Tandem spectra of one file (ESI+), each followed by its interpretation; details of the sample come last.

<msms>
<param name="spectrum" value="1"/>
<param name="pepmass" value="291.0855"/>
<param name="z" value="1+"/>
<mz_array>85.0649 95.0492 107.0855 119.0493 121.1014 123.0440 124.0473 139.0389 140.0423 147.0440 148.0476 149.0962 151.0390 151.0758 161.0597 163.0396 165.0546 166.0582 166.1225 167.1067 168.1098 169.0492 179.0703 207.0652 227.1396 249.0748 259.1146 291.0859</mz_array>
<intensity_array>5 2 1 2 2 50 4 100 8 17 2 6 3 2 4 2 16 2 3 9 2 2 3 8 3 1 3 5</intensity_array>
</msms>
Level 2: epicatechin | C15H14O6 | [M+H]+ | Oc1cc(O)c2c(c1)OC(c1ccc(O)c(O)c1)C(O)C2 The isomer 3`,4,4`,5,7-Pentahydroxyflavan (Oc1cc(O)c2c(c1)OC(c1ccc(O)c(O)c1)CC2O) fits about as well. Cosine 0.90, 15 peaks. Retention 88 s.
Peaks: 291.0859 C15H15O6+ precursor; 249.0748 C13H13O5+; 207.0652 C11H11O4+; 179.0703 C10H11O3+; 169.0492 C8H9O4+; 165.0546 C9H9O3+; 163.0396 C9H7O3+; 161.0597 C10H9O2+; 151.0390 C8H7O3+; 147.0440 C9H7O2+; 139.0389 C7H7O3+; 123.0440 C7H7O2+; 119.0493 C8H7O+; 95.0492 C6H7O+

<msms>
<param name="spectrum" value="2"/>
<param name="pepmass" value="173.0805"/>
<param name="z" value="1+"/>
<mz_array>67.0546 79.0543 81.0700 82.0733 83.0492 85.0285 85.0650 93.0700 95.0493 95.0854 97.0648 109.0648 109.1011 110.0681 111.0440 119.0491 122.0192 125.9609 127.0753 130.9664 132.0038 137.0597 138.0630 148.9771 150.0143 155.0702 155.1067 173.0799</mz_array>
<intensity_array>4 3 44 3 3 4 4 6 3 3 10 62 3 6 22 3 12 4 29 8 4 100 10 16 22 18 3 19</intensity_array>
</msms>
Ion formula C8H13O4+; adduct and structure open. Retention 82 s.
Peaks: 173.0799 C8H13O4+ precursor; 155.0702 C8H11O3+; 137.0597 C8H9O2+; 127.0753 C7H11O2+; 111.0440 C6H7O2+; 109.0648 C7H9O+; 97.0648 C6H9O+; 93.0700 C7H9+; 81.0700 C6H9+

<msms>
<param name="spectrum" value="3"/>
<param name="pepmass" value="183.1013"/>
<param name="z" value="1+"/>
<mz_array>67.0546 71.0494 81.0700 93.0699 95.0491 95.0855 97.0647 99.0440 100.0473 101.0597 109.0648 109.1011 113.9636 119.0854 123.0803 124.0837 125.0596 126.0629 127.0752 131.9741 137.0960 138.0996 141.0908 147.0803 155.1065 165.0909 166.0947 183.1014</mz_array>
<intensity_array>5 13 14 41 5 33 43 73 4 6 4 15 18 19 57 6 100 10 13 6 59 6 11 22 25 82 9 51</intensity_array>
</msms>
Ion formula C10H15O3+; adduct and structure open. Retention 94 s.
Peaks: 183.1014 C10H15O3+ precursor; 165.0909 C10H13O2+; 155.1065 C9H15O2+; 147.0803 C10H11O+; 141.0908 C8H13O2+; 137.0960 C9H13O+; 127.0752 C7H11O2+; 125.0596 C7H9O2+; 123.0803 C8H11O+; 119.0854 C9H11+; 109.1011 C8H13+; 109.0648 C7H9O+; 101.0597 C5H9O2+; 99.0440 C5H7O2+; 97.0647 C6H9O+; 95.0855 C7H11+; 95.0491 C6H7O+; 93.0699 C7H9+; 81.0700 C6H9+; 71.0494 C4H7O+; 67.0546 C5H7+

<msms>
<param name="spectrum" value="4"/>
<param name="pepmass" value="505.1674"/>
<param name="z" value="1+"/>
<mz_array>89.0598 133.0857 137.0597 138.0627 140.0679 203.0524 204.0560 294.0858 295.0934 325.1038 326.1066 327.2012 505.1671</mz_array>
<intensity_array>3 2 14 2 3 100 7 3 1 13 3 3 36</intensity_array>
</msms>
Tentative: Hovetrichoside A (C23H30O11, [M+Na]+), COc1cc(C(CO)C(OC2OC(CO)C(O)C(O)C2O)c2ccc(O)c(OC)c2)ccc1O, or a close isomer. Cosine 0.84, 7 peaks. Retention 97 s.
Peaks: 505.1671 C23H30NaO11+ precursor; 325.1038 C17H18NaO5+; 295.0934 C16H16NaO4+; 203.0524 C6H12NaO6+; 137.0597 C8H9O2+

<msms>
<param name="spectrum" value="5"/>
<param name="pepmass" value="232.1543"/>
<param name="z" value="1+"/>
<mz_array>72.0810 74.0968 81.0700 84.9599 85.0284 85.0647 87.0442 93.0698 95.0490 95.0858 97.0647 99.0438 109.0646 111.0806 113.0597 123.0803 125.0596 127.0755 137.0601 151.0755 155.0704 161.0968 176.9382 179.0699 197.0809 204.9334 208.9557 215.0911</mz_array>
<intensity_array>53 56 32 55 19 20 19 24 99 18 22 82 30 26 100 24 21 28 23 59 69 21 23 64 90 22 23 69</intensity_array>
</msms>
Ion formula C11H22NO4+; adduct and structure open. Retention 79 s.
Peaks: 161.0968 C11H13O+; 155.0704 C8H11O3+; 151.0755 C9H11O2+; 137.0601 C8H9O2+; 127.0755 C7H11O2+; 125.0596 C7H9O2+; 123.0803 C8H11O+; 113.0597 C6H9O2+; 111.0806 C7H11O+; 109.0646 C7H9O+; 99.0438 C5H7O2+; 97.0647 C6H9O+; 95.0858 C7H11+; 95.0490 C6H7O+; 93.0698 C7H9+; 87.0442 C4H7O2+; 85.0647 C5H9O+; 85.0284 C4H5O2+; 81.0700 C6H9+

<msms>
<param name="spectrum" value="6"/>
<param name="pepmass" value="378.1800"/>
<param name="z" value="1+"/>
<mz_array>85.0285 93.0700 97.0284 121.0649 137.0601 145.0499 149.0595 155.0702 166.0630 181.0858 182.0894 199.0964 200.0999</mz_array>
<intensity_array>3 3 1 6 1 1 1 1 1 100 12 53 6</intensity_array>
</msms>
Unknown. Retention 87 s.

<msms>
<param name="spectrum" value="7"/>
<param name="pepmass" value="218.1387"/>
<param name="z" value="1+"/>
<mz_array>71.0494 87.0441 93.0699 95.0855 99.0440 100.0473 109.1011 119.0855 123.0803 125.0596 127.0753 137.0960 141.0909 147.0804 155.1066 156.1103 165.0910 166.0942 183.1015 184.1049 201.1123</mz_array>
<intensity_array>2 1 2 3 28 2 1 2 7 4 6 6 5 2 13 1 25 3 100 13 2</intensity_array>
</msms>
Likely formula C10H16O4 ([M+NH4]+, ion C10H20NO4+). Retention 91 s.
Chance of each structure for C10H16O4 [M+NH4]+: 6,9-dioxo-decanoic acid, CC(=O)CCC(=O)CCCCC(=O)O: 0.18; something else: 0.82
Peaks: 183.1015 C10H15O3+; 165.0910 C10H13O2+; 155.1066 C9H15O2+; 141.0909 C8H13O2+; 137.0960 C9H13O+; 127.0753 C7H11O2+; 123.0803 C8H11O+; 99.0440 C5H7O2+

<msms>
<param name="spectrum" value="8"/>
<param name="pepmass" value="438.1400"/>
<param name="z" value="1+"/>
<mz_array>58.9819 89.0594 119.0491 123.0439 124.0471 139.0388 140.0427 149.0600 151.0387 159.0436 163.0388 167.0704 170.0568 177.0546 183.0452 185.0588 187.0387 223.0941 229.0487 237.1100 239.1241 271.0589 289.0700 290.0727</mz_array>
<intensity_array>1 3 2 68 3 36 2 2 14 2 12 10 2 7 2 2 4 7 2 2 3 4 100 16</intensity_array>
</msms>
Likely formula C20H20O10 ([M+NH4]+, ion C20H24NO10+). Likely class: Flavonoids. Retention 93 s.
Peaks: 289.0700 C15H13O6+; 187.0387 C11H7O3+; 177.0546 C10H9O3+; 167.0704 C9H11O3+; 163.0388 C9H7O3+; 151.0387 C8H7O3+; 139.0388 C7H7O3+; 123.0439 C7H7O2+

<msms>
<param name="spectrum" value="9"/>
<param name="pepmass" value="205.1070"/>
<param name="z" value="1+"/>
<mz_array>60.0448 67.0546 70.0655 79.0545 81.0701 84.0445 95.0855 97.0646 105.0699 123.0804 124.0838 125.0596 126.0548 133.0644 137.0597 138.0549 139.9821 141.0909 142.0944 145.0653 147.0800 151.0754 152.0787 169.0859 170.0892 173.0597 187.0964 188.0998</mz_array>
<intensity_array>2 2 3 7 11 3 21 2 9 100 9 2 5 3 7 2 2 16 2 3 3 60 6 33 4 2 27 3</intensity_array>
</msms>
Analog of Hydroxysebacic acid (O=C(O)CCCCCCC(O)CC(=O)O); mass difference -14.0157, -CH2. Ion C9H17O5+, neutral C9H16O5. The formula is firmer than the structure. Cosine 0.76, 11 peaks. Retention 90 s.
Peaks: 187.0964 C9H15O4+; 169.0859 C9H13O3+; 151.0754 C9H11O2+; 141.0909 C8H13O2+; 133.0644 C9H9O+; 123.0804 C8H11O+; 105.0699 C8H9+; 95.0855 C7H11+; 81.0701 C6H9+; 79.0545 C6H7+; 67.0546 C5H7+

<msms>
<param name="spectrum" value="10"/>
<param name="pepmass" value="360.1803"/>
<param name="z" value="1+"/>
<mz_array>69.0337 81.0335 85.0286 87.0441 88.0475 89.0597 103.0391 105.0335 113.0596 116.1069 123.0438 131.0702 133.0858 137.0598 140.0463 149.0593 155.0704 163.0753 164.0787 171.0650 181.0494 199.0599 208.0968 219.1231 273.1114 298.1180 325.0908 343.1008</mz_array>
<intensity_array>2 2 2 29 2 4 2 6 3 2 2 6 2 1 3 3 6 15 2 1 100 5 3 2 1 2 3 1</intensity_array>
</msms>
Ion formula C20H26NO5+; adduct and structure open. Retention 101 s.
Peaks: 199.0599 C9H11O5+; 181.0494 C9H9O4+; 163.0753 C10H11O2+; 155.0704 C8H11O3+; 131.0702 C6H11O3+; 105.0335 C7H5O+; 87.0441 C4H7O2+

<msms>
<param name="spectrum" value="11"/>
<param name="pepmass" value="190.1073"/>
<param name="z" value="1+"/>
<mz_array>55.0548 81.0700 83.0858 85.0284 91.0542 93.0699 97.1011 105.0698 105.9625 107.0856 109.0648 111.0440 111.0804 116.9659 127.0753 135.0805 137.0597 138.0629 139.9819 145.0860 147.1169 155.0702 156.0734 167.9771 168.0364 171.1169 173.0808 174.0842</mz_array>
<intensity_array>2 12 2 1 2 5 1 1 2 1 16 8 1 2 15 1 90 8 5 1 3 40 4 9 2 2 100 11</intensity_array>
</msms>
Ion formula C8H16NO4+; adduct and structure open. Retention 82 s.
Peaks: 173.0808 C8H13O4+; 155.0702 C8H11O3+; 137.0597 C8H9O2+; 127.0753 C7H11O2+; 111.0440 C6H7O2+; 109.0648 C7H9O+; 93.0699 C7H9+; 81.0700 C6H9+

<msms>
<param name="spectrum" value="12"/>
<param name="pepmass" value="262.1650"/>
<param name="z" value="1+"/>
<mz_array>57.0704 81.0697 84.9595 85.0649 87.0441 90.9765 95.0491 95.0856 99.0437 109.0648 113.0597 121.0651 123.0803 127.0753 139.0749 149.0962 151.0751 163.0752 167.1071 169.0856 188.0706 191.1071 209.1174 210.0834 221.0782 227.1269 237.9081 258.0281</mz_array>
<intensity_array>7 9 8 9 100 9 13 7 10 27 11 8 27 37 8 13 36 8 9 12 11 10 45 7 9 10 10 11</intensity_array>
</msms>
Likely formula C12H20O5 ([M+NH4]+, ion C12H24NO5+). Retention 84 s.
Peaks: 227.1269 C12H19O4+; 209.1174 C12H17O3+; 191.1071 C12H15O2+; 169.0856 C9H13O3+; 167.1071 C10H15O2+; 163.0752 C10H11O2+; 151.0751 C9H11O2+; 149.0962 C10H13O+; 139.0749 C8H11O2+; 127.0753 C7H11O2+; 123.0803 C8H11O+; 121.0651 C8H9O+; 113.0597 C6H9O2+; 109.0648 C7H9O+; 99.0437 C5H7O2+; 95.0856 C7H11+; 95.0491 C6H7O+; 87.0441 C4H7O2+; 85.0649 C5H9O+; 81.0697 C6H9+; 57.0704 C4H9+

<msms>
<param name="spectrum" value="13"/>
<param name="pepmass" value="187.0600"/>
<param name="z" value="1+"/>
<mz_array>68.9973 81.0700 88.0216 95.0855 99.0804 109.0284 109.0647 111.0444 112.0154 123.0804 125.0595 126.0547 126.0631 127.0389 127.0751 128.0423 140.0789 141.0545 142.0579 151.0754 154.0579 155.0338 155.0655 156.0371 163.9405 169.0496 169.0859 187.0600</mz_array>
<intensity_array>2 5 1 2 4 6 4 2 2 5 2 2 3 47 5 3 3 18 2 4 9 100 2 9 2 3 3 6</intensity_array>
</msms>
Likely formula C8H10O5 ([M+H]+, ion C8H11O5+). Retention 98 s.
Chance of each structure for C8H10O5 [M+H]+: 5,6-dimethoxybenzene-1,2,4-triol, COc1c(O)cc(O)c(O)c1OC: 0.08; 3,6-dimethoxybenzene-1,2,4-triol, COc1cc(O)c(OC)c(O)c1O (in silico): 0.07; 2,4-dimethoxybenzene-1,3,5-triol, COc1c(O)cc(O)c(OC)c1O: 0.04; 4R-Talactone B, COC(=O)CC1=C(O)C(=O)OC1C: 0.04; something else: 0.77
Peaks: 187.0600 C8H11O5+ precursor; 155.0338 C7H7O4+; 141.0545 C7H9O3+; 127.0389 C6H7O3+; 109.0284 C6H5O2+; 81.0700 C6H9+

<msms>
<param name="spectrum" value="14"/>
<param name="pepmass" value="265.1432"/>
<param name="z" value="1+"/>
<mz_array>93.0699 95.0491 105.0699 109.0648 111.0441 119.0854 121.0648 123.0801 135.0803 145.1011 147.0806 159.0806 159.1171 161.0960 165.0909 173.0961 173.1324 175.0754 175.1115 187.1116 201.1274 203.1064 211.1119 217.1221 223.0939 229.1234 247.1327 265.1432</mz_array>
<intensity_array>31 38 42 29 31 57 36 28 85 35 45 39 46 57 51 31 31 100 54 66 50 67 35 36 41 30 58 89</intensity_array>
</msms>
Ion formula C15H21O4+; adduct and structure open. Retention 92 s.
Peaks: 265.1432 C15H21O4+ precursor; 247.1327 C15H19O3+; 229.1234 C15H17O2+; 217.1221 C14H17O2+; 211.1119 C15H15O+; 203.1064 C13H15O2+; 201.1274 C14H17O+; 187.1116 C13H15O+; 175.1115 C12H15O+; 175.0754 C11H11O2+; 173.1324 C13H17+; 173.0961 C12H13O+; 165.0909 C10H13O2+; 161.0960 C11H13O+; 159.1171 C12H15+; 159.0806 C11H11O+; 147.0806 C10H11O+; 145.1011 C11H13+; 135.0803 C9H11O+; 123.0801 C8H11O+; 121.0648 C8H9O+; 119.0854 C9H11+; 111.0441 C6H7O2+; 109.0648 C7H9O+; 105.0699 C8H9+; 95.0491 C6H7O+; 93.0699 C7H9+

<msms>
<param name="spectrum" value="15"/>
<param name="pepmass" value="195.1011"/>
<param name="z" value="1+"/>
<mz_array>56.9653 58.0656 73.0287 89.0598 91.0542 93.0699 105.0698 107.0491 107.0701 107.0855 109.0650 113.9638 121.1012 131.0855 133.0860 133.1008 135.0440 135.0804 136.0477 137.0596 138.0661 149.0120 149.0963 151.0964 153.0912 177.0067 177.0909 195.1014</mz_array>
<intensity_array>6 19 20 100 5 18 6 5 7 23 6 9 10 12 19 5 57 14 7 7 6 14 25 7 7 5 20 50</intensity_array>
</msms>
Ion formula C11H15O3+; adduct and structure open. Retention 87 s.
Peaks: 195.1014 C11H15O3+ precursor; 177.0909 C11H13O2+; 153.0912 C9H13O2+; 149.0963 C10H13O+; 137.0596 C8H9O2+; 135.0804 C9H11O+; 135.0440 C8H7O2+; 133.1008 C10H13+; 131.0855 C10H11+; 121.1012 C9H13+; 109.0650 C7H9O+; 107.0855 C8H11+; 107.0701 C4H11O3+; 107.0491 C7H7O+; 105.0698 C8H9+; 93.0699 C7H9+; 91.0542 C7H7+; 73.0287 C3H5O2+

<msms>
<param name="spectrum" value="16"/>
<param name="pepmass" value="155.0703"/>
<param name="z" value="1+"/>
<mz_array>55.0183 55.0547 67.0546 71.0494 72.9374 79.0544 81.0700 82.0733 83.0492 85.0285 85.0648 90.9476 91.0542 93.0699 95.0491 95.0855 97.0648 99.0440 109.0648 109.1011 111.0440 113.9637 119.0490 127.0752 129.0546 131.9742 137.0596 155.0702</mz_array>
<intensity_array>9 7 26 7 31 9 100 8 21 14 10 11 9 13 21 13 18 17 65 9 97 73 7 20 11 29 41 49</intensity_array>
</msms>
Ion formula C8H11O3+; adduct and structure open. Retention 84 s.
Peaks: 155.0702 C8H11O3+ precursor; 137.0596 C8H9O2+; 129.0546 C6H9O3+; 127.0752 C7H11O2+; 119.0490 C8H7O+; 111.0440 C6H7O2+; 109.0648 C7H9O+; 99.0440 C5H7O2+; 97.0648 C6H9O+; 95.0491 C6H7O+; 93.0699 C7H9+; 91.0542 C7H7+; 85.0648 C5H9O+; 85.0285 C4H5O2+; 83.0492 C5H7O+; 81.0700 C6H9+; 79.0544 C6H7+; 71.0494 C4H7O+; 67.0546 C5H7+; 55.0547 C4H7+; 55.0183 C3H3O+

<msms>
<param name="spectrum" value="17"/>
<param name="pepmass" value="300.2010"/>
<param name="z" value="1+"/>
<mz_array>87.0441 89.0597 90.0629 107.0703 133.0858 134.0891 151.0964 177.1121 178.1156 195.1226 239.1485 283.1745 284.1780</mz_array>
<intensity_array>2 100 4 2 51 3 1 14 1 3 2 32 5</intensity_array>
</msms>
[M+NH4]+ of C12H26O7: Hexaethylene glycol, OCCOCCOCCOCCOCCOCCO. Likely class: Organooxygen compounds. Retention 92 s.
Chance of each structure for C12H26O7 [M+NH4]+: Hexaethylene glycol, OCCOCCOCCOCCOCCOCCO: 0.94; something else: 0.06
Peaks: 283.1745 C12H27O7+; 133.0858 C6H13O3+ (piece *CCOCCOCCO); 89.0597 C4H9O2+ (piece *CCOCCO)

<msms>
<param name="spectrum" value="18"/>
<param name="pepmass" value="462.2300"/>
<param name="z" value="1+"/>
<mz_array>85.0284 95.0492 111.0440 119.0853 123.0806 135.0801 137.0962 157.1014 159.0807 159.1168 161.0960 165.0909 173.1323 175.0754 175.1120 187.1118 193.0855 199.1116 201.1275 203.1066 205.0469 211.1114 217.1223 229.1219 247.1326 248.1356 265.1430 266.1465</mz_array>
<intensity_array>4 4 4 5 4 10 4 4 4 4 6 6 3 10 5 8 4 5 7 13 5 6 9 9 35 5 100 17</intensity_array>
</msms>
Likely formula C21H32O10 ([M+NH4]+, ion C21H36NO10+). Likely class: Prenol lipids. Retention 94 s.
Chance of each structure for C21H32O10 [M+NH4]+: dihydrophaseic acid 4-O-glucoside, CC(C=CC1(O)C2(C)COC1(C)CC(OC1OC(CO)C(O)C(O)C1O)C2)=CC(=O)O: 0.28; CC1C2(OC3OC(CO)C(O)C(O)C3O)CC34CC(=O)OC3(CC(O)C4C)C1(C)CO2: 0.05; something else: 0.67
Peaks: 265.1430 C15H21O4+; 247.1326 C15H19O3+; 229.1219 C15H17O2+; 217.1223 C14H17O2+; 211.1114 C15H15O+; 203.1066 C13H15O2+; 201.1275 C14H17O+; 199.1116 C14H15O+; 187.1118 C13H15O+; 175.1120 C12H15O+; 175.0754 C11H11O2+; 165.0909 C10H13O2+; 161.0960 C11H13O+; 159.1168 C12H15+; 137.0962 C9H13O+; 135.0801 C9H11O+; 119.0853 C9H11+; 95.0492 C6H7O+

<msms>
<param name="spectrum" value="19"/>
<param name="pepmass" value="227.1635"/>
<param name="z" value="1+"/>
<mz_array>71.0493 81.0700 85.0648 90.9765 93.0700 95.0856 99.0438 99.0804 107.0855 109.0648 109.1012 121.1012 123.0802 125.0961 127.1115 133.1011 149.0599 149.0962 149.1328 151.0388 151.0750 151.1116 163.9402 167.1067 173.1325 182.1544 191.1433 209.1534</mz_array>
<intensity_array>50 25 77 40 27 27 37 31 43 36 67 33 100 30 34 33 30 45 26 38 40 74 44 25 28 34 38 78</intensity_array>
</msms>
Ion formula probably C13H23O3+. Retention 80 s.
Peaks: 209.1534 C13H21O2+; 191.1433 C13H19O+; 173.1325 C13H17+; 167.1067 C10H15O2+; 151.1116 C10H15O+; 149.1328 C11H17+; 149.0962 C10H13O+; 133.1011 C10H13+; 127.1115 C8H15O+; 125.0961 C8H13O+; 123.0802 C8H11O+; 121.1012 C9H13+; 109.1012 C8H13+; 109.0648 C7H9O+; 107.0855 C8H11+; 99.0804 C6H11O+; 99.0438 C5H7O2+; 95.0856 C7H11+; 93.0700 C7H9+; 85.0648 C5H9O+; 81.0700 C6H9+; 71.0493 C4H7O+

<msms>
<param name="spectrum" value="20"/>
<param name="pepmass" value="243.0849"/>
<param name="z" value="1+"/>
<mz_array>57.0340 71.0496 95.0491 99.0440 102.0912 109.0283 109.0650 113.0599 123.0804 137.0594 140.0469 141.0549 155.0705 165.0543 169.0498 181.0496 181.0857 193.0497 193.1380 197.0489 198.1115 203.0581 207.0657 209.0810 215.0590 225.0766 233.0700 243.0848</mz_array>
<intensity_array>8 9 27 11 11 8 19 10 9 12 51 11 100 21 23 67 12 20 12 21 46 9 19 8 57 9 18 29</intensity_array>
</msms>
Likely formula C11H14O6 ([M+H]+, ion C11H15O6+). Retention 75 s.
Chance of each structure for C11H14O6 [M+H]+: 2,3-dihydroxy-1-(4-hydroxy-3,5-dimethoxyphenyl)propan-1-one, COc1cc(C(=O)C(O)CO)cc(OC)c1O: 0.44; 3,3-dihydroxy-1-(4-hydroxy-3,5-dimethoxyphenyl)propan-1-one, COc1cc(C(=O)CC(O)O)cc(OC)c1O: 0.03; methyl 2-hydroxy-2-(4-hydroxy-3,5-dimethoxyphenyl)acetate, COC(=O)C(O)c1cc(OC)c(O)c(OC)c1: 0.03; something else: 0.50
Peaks: 243.0848 C11H15O6+ precursor; 225.0766 C11H13O5+; 207.0657 C11H11O4+; 193.0497 C10H9O4+; 181.0857 C10H13O3+; 181.0496 C9H9O4+; 169.0498 C8H9O4+; 165.0543 C9H9O3+; 155.0705 C8H11O3+; 141.0549 C7H9O3+; 140.0469 C7H8O3+•; 137.0594 C8H9O2+; 123.0804 C8H11O+; 113.0599 C6H9O2+; 109.0650 C7H9O+; 109.0283 C6H5O2+; 99.0440 C5H7O2+; 95.0491 C6H7O+; 71.0496 C4H7O+; 57.0340 C3H5O+

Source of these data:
Organism or sample type: Homo sapiens
Mass spectrometer: Q Exactive
Extract: ethanol-water (9:1)
Method: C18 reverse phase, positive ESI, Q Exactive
Material: feces
Time: day 2
